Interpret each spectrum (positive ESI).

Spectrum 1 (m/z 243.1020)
- 131.0488 | 363 <C9H7O+>
- 132.0542 | 39
- 153.0692 | 55 <C12H9+ (C3H6O3 lost)>
- 159.0447 | 106 <C10H7O2+ (C5H8O lost)>
- 161.0598 | 56 <C10H9O2+ (C5H6O lost)>
- 173.0600 | 150 <C11H9O2+ (C4H6O lost)>
- 175.0399 | 120
- 185.0582 | 57
- 187.0399 | 195
- 189.0546 | 807 <C11H9O3+ (C4H6 lost)>
- 190.0597 | 96
- 201.0546 | 181 <C12H9O3+ (C3H6 lost)>
- 203.0700 | 45 <C12H11O3+ (C3H4 lost)>
- 243.1023 | 999 <C15H15O3+ precursor>
Best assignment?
The ion is C15H15O3+. Estimated probability 1.00. Elutes at 447 s.

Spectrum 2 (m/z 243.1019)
- 128.0613 | 39
- 129.0673 | 33
- 131.0491 | 346 <C9H7O+>
- 145.0629 | 46
- 159.0434 | 131 <C10H7O2+ (C5H8O lost)>
- 173.0600 | 116 <C11H9O2+ (C4H6O lost)>
- 175.0383 | 162 <C10H7O3+ (C5H8 lost)>
- 187.0386 | 210 <C11H7O3+ (C4H8 lost)>
- 189.0551 | 567 <C11H9O3+ (C4H6 lost)>
- 190.0570 | 75
- 201.0541 | 207 <C12H9O3+ (C3H6 lost)>
- 203.0706 | 79 <C12H11O3+ (C3H4 lost)>
- 213.0524 | 47
- 243.1017 | 999 <C15H15O3+ precursor>
Annotation?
The ion is C15H15O3+. Estimated probability 1.00. Elutes at 448 s.

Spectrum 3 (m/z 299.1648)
- 123.1157 | 23
- 139.0794 | 23
- 147.0448 | 110 <C9H7O2+>
- 175.0390 | 999 <C10H7O3+>
- 176.0441 | 159
- 181.1191 | 49
- 187.0386 | 117 <C11H7O3+>
- 199.0496 | 25
- 214.0644 | 40
- 231.1013 | 94 <C14H15O3+ (C5H8 lost)>
- 232.1018 | 44
- 287.0775 | 32
- 297.1507 | 35
- 299.1643 | 918 <C19H23O3+ precursor>
Best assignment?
C19H23O3+; most likely C19H22O3 as [M+H]+. No structure assigned. Estimated probability 0.90. Elutes at 448 s.
Ranked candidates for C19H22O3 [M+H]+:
ostruthin, CC(C)=CCCC(C)=CCc1cc2ccc(=O)oc2cc1O, p=0.10
7-(3-methylbut-2-enoxy)-6-(3-methylbut-2-enyl)chromen-2-one, CC(C)=CCOc1cc2oc(=O)ccc2cc1CC=C(C)C, p=0.07
CC1=C(Cc2cc3ccc(=O)oc3cc2O)CC(C)(C)CC1, p=0.06
not listed, p=0.77

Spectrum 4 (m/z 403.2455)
- 81.0309 | 19 <C3H6NaO+>
- 81.0686 | 11
- 105.0688 | 14 <C8H9+>
- 119.0866 | 16
- 125.0582 | 32
- 145.1008 | 13 <C11H13+>
- 161.1322 | 78 <C12H17+>
- 189.0572 | 11
- 201.1667 | 22
- 241.1586 | 16
- 301.1781 | 25
- 343.2253 | 187
- 344.2302 | 34
- 403.2456 | 999 <C22H36NaO5+ precursor>
Annotation?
C22H36NaO5+; most likely C22H36O5 as [M+Na]+. No structure assigned. Estimated probability 0.97. Elutes at 450 s.

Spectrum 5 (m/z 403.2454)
- 81.0307 | 10 <C3H6NaO+>
- 105.0708 | 11
- 119.0853 | 24 <C9H11+>
- 125.0572 | 26 <C5H10NaO2+>
- 131.0861 | 10 <C10H11+>
- 133.1008 | 14 <C10H13+>
- 145.1020 | 16
- 159.1160 | 10 <C12H15+>
- 161.1324 | 72 <C12H17+>
- 201.1648 | 19
- 301.1750 | 19
- 343.2253 | 178
- 344.2273 | 35
- 403.2463 | 999 <C22H36NaO5+ precursor>
Annotation?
C22H36NaO5+; most likely C22H36O5 as [M+Na]+. No structure assigned. Estimated probability 0.99. Elutes at 451 s.

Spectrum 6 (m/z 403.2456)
- 81.0315 | 11 <C3H6NaO+>
- 83.0099 | 13 <C2H4NaO2+>
- 119.0845 | 22 <C9H11+>
- 125.0570 | 28 <C5H10NaO2+>
- 133.1022 | 21
- 161.1319 | 60 <C12H17+>
- 201.1597 | 11
- 229.0869 | 15
- 301.1783 | 14
- 343.2266 | 170 <C22H31O3+ (H5NaO2 lost)>
- 344.2270 | 40
- 383.2586 | 22
- 401.2693 | 20
- 403.2463 | 999 <C22H36NaO5+ precursor>
What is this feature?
C22H36NaO5+; most likely C22H36O5 as [M+Na]+. No structure assigned. Estimated probability 0.94. Elutes at 452 s.

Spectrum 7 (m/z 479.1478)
- 166.0517 | 27
- 201.1645 | 32
- 203.0707 | 37
- 229.0853 | 39
- 251.0691 | 999 <C16H11O3+>
- 252.0727 | 121
- 253.0693 | 28
- 257.0625 | 38
- 266.0695 | 54
- 269.0789 | 201 <C14H14NaO4+>
- 371.0999 | 42
- 443.2539 | 40
- 476.2171 | 33
- 477.2373 | 33
What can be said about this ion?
The ion is C28H24NaO6+. Class: Coumarins and derivatives. Estimated probability 0.99. Elutes at 454 s.

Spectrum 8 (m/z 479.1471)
- 159.1207 | 30
- 188.0706 | 29
- 189.0522 | 37
- 201.1630 | 44
- 210.1295 | 30
- 229.0824 | 33
- 242.1156 | 73
- 251.0685 | 999 <C14H12NaO3+>
- 252.0719 | 129
- 252.1392 | 62
- 269.0804 | 222 <C16H13O4+>
- 270.0822 | 37
- 335.2541 | 31
- 443.2639 | 33
Best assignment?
The ion is C28H24NaO6+. Estimated probability 0.99. Elutes at 455 s.

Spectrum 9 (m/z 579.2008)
- 229.0865 | 28 <C14H13O3+>
- 251.0701 | 87 <C16H11O3+>
- 267.0653 | 127 <C16H11O4+>
- 268.0701 | 88 <C14H13NaO4+•>
- 269.0778 | 43 <C14H14NaO4+>
- 334.1176 | 94 <C19H19NaO4+•>
- 335.1273 | 525 <C21H19O4+>
- 336.1305 | 117
- 337.1340 | 30
- 353.1381 | 94 <C21H21O5+>
- 495.1038 | 28 <C27H20NaO8+ (C6H12 lost)>
- 510.1295 | 66 <C28H23NaO8+•>
- 511.1342 | 62 <C28H24NaO8+ (C5H8 lost)>
- 579.2017 | 999 <C33H32NaO8+ precursor>
Identity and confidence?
C33H32NaO8+; most likely C33H32O8 as [M+Na]+. No structure assigned. Estimated probability 0.96. Elutes at 476 s.
Ranked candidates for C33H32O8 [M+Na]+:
C=CC(C)(C)c1c2c(c(OC3c4c(ccc5ccc(=O)oc45)OC(C)(C)C3O)c3ccc(=O)oc13)C=CC(C)(C)O2, p=0.09
C=CC(C)(C)c1c2c(cc3ccc(=O)oc13)C(OC1c3c(ccc4ccc(=O)oc34)OC(C)(C)C1O)=CC(C)(C)O2, p=0.03
not listed, p=0.88

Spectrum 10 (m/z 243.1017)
- 115.0544 | 63 <C9H7+>
- 131.0486 | 417 <C9H7O+>
- 145.0681 | 56
- 159.0426 | 115
- 173.0621 | 94
- 175.0382 | 57 <C10H7O3+ (C5H8 lost)>
- 187.0410 | 227
- 189.0548 | 791 <C11H9O3+ (C4H6 lost)>
- 190.0574 | 76
- 197.0577 | 59
- 201.0541 | 142 <C12H9O3+ (C3H6 lost)>
- 203.0683 | 61
- 213.0535 | 91 <C13H9O3+ (C2H6 lost)>
- 243.1012 | 999 <C15H15O3+ precursor>
Best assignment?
The ion is C15H15O3+. Estimated probability 1.00. Elutes at 484 s.

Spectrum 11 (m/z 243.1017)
- 131.0488 | 279 <C9H7O+>
- 132.0553 | 53
- 141.0221 | 42
- 145.0650 | 47 <C10H9O+ (C5H6O2 lost)>
- 159.0415 | 169
- 173.0597 | 78 <C11H9O2+ (C4H6O lost)>
- 175.0396 | 56 <C10H7O3+ (C5H8 lost)>
- 187.0395 | 245 <C11H7O3+ (C4H8 lost)>
- 188.0706 | 41
- 189.0549 | 685 <C11H9O3+ (C4H6 lost)>
- 201.0552 | 133 <C12H9O3+ (C3H6 lost)>
- 211.0774 | 40
- 213.0541 | 63 <C13H9O3+ (C2H6 lost)>
- 243.1014 | 999 <C15H15O3+ precursor>
Identity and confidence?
The ion is C15H15O3+. Estimated probability 1.00. Elutes at 486 s.

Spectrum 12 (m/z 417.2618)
- 105.0713 | 12
- 119.0859 | 15 <C9H11+>
- 125.0563 | 17 <C5H10NaO2+>
- 133.1026 | 19
- 145.1007 | 20 <C11H13+>
- 159.1200 | 13
- 161.1325 | 57 <C12H17+>
- 201.1639 | 17 <C15H21+>
- 229.0901 | 12
- 241.1572 | 11 <C15H22NaO+>
- 315.1919 | 12 <C18H28NaO3+>
- 343.2244 | 131 <C20H32NaO3+ (C3H6O2 lost)>
- 344.2285 | 18
- 417.2620 | 999 <C23H38NaO5+ precursor>
Annotation?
C23H38NaO5+; most likely C23H38O5 as [M+Na]+. No structure assigned. Estimated probability 0.94. Elutes at 487 s.

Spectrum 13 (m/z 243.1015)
- 128.0625 | 79 <C10H8+•>
- 131.0490 | 281 <C9H7O+>
- 147.0440 | 55 <C9H7O2+ (C6H8O lost)>
- 159.0395 | 94
- 173.0608 | 65
- 175.0393 | 111 <C10H7O3+ (C5H8 lost)>
- 177.0450 | 62
- 185.0590 | 106 <C12H9O2+ (C3H6O lost)>
- 187.0389 | 152 <C11H7O3+ (C4H8 lost)>
- 189.0553 | 688 <C11H9O3+ (C4H6 lost)>
- 190.0598 | 55
- 201.0551 | 148 <C12H9O3+ (C3H6 lost)>
- 203.1816 | 65
- 243.1026 | 999 <C15H15O3+ precursor>
Annotation?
The ion is C15H15O3+. Estimated probability 1.00. Elutes at 489 s.

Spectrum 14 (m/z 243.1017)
- 117.0702 | 92 <C9H9+>
- 128.0618 | 87 <C10H8+•>
- 131.0493 | 312 <C9H7O+>
- 132.0526 | 81
- 159.0395 | 159
- 173.0581 | 124
- 175.0392 | 171 <C10H7O3+ (C5H8 lost)>
- 177.0444 | 87
- 187.0380 | 97 <C11H7O3+ (C4H8 lost)>
- 189.0547 | 797 <C11H9O3+ (C4H6 lost)>
- 190.0584 | 95
- 201.0544 | 339 <C12H9O3+ (C3H6 lost)>
- 213.0546 | 76 <C13H9O3+ (C2H6 lost)>
- 243.1023 | 999 <C15H15O3+ precursor>
Best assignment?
The ion is C15H15O3+. Class: Coumarins and derivatives. Estimated probability 1.00. Elutes at 490 s.

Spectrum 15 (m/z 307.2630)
- 81.0697 | 115 <C6H9+>
- 93.0696 | 62 <C7H9+>
- 95.0846 | 128 <C7H11+>
- 107.0851 | 86 <C8H11+>
- 109.1010 | 254 <C8H13+>
- 121.1008 | 60 <C9H13+>
- 123.1164 | 999 <C9H15+>
- 124.1207 | 96
- 135.1170 | 303 <C10H15+>
- 149.1326 | 303 <C11H17+>
- 163.1481 | 82 <C12H19+>
- 177.1638 | 41 <C13H21+>
- 205.1953 | 368 <C15H25+>
- 307.2630 | 80 <C20H35O2+ precursor>
Best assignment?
The ion is C20H35O2+. Estimated probability 1.00. Elutes at 500 s.

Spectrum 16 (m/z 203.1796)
- 81.0701 | 217 <C6H9+>
- 95.0856 | 207 <C7H11+>
- 105.0695 | 166 <C8H9+ (C7H14 lost)>
- 107.0852 | 122 <C8H11+ (C7H12 lost)>
- 109.1020 | 125 <C8H13+ (C7H10 lost)>
- 119.0856 | 236 <C9H11+ (C6H12 lost)>
- 123.1172 | 79 <C9H15+ (C6H8 lost)>
- 133.1016 | 228 <C10H13+ (C5H10 lost)>
- 147.1172 | 340 <C11H15+ (C4H8 lost)>
- 159.0360 | 59
- 161.1323 | 130 <C12H17+ (C3H6 lost)>
- 168.0441 | 71
- 175.1475 | 61 <C13H19+ (C2H4 lost)>
- 203.1790 | 999 <C15H23+ precursor>
What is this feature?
The ion is C15H23+. Estimated probability 1.00. Elutes at 503 s.

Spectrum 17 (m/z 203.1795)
- 81.0694 | 280 <C6H9+>
- 95.0859 | 160 <C7H11+>
- 105.0686 | 129
- 107.0838 | 106
- 109.1021 | 153
- 119.0856 | 165 <C9H11+ (C6H12 lost)>
- 121.0996 | 78
- 123.1175 | 93 <C9H15+ (C6H8 lost)>
- 133.1017 | 201 <C10H13+ (C5H10 lost)>
- 147.1167 | 415 <C11H15+ (C4H8 lost)>
- 149.1316 | 117 <C11H17+ (C4H6 lost)>
- 160.0480 | 84
- 161.1328 | 87 <C12H17+ (C3H6 lost)>
- 203.1786 | 999 <C15H23+ precursor>
Best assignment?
The ion is C15H23+. Estimated probability 1.00. Elutes at 504 s.

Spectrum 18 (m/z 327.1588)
- 155.0858 | 50 <C12H11+>
- 203.0313 | 57
- 213.0525 | 70
- 239.0706 | 352 <C15H11O3+ (C5H12O lost)>
- 241.0522 | 110
- 241.0826 | 51
- 253.0860 | 57 <C16H13O3+ (C4H10O lost)>
- 255.0663 | 54
- 259.0963 | 100 <C15H15O4+ (C5H8 lost)>
- 271.0970 | 276 <C16H15O4+ (C4H8 lost)>
- 272.0978 | 50
- 285.1125 | 162 <C17H17O4+ (C3H6 lost)>
- 297.1110 | 207 <C18H17O4+ (C2H6 lost)>
- 327.1592 | 999 <C20H23O4+ precursor>
Annotation?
C20H23O4+; most likely C20H22O4 as [M+H]+. No structure assigned. Estimated probability 0.97. Elutes at 505 s.
Ranked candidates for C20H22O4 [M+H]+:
Dentatin, C=CC(C)(C)c1c2c(c(OC)c3ccc(=O)oc13)C=CC(C)(C)O2, p=0.29
C=CC(C)(C)c1c(OC)c2c(c3ccc(=O)oc13)OC(C)(C)C=C2, p=0.17
not listed, p=0.54

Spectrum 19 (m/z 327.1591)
- 168.0569 | 63 <C12H8O+•>
- 183.0801 | 63 <C13H11O+>
- 211.0758 | 69 <C14H11O2+>
- 217.0482 | 98 <C12H9O4+>
- 229.0522 | 55
- 239.0703 | 267 <C15H11O3+ (C5H12O lost)>
- 241.0518 | 80
- 253.0834 | 81
- 259.1000 | 72
- 271.0966 | 273 <C16H15O4+ (C4H8 lost)>
- 272.1014 | 54
- 285.1129 | 282 <C17H17O4+ (C3H6 lost)>
- 297.1115 | 234 <C18H17O4+ (C2H6 lost)>
- 327.1599 | 999 <C20H23O4+ precursor>
Identity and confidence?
C20H23O4+; most likely C20H22O4 as [M+H]+. No structure assigned. Estimated probability 0.97. Elutes at 505 s.
Ranked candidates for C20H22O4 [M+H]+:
Dentatin, C=CC(C)(C)c1c2c(c(OC)c3ccc(=O)oc13)C=CC(C)(C)O2, p=0.29
C=CC(C)(C)c1c(OC)c2c(c3ccc(=O)oc13)OC(C)(C)C=C2, p=0.17
not listed, p=0.54

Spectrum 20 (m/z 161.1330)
- 79.0542 | 39 <C6H7+ (C6H10 lost)>
- 81.0700 | 112 <C6H9+ (C6H8 lost)>
- 91.0542 | 32 <C7H7+ (C5H10 lost)>
- 93.0712 | 65
- 96.1137 | 19
- 104.0763 | 19
- 105.0703 | 318 <C8H9+ (C4H8 lost)>
- 107.0842 | 47
- 108.0878 | 41
- 119.0856 | 210 <C9H11+ (C3H6 lost)>
- 120.0899 | 33
- 121.1013 | 31 <C9H13+ (C3H4 lost)>
- 133.1018 | 194 <C10H13+ (C2H4 lost)>
- 161.1331 | 999 <C12H17+ precursor>
What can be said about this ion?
The ion is C12H17+. Estimated probability 0.99. Elutes at 509 s.

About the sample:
Organism or sample type: Citrus sinensis
MS platform: maXis 4G
Preparation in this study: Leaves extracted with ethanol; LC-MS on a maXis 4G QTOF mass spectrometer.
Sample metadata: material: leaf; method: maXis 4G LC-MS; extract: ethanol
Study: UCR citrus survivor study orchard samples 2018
